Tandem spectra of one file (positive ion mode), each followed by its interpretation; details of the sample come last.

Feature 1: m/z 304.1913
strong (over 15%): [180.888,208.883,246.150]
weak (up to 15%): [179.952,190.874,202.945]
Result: Not annotated. Observed at 285 s.

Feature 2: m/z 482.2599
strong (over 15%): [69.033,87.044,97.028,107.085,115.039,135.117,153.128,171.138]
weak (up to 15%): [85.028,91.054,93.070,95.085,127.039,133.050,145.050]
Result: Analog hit: a known compound | CC(C=CC1(O)C(C)CC(=O)CC1(C)C)OC1OC(COC2OCC(O)C(O)C2O)C(O)C(O)C1O | [M+NH4]+ | delta -56.0262 | -C3H4O. So [M+NH4]+ of C21H36O11. The scaffold is a hypothesis. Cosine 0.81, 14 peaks. Observed at 289 s.
Peaks: m/z 69.033 C4H5O+ | m/z 85.028 C4H5O2+ | m/z 87.044 C4H7O2+ | m/z 91.054 C7H7+ | m/z 93.070 C7H9+ | m/z 95.085 C7H11+ | m/z 97.028 C5H5O2+ | m/z 107.085 C8H11+ | m/z 115.039 C5H7O3+ | m/z 133.050 C5H9O4+ | m/z 135.117 C10H15+ | m/z 153.128 C10H17O+

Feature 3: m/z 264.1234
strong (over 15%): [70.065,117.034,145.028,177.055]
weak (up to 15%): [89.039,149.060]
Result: Ion formula C14H18NO4+; adduct and structure open. Confidence 1.00. Observed at 289 s.
Peaks: m/z 70.065 C4H8N+ | m/z 89.039 C7H5+ | m/z 117.034 C8H5O+ | m/z 145.028 C9H5O2+ | m/z 149.060 C9H9O2+ | m/z 177.055 C10H9O3+ loss of C4H9NO

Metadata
Organism or sample type: Piper
Acquired on: Orbitrap ID-X
Preparation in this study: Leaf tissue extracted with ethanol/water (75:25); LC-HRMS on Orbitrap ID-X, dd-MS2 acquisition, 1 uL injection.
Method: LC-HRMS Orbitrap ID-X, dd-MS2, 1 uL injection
Extract: ethanol/water 75:25
Material: leaf
Dataset: Piper Plants LC-HRMS Screening
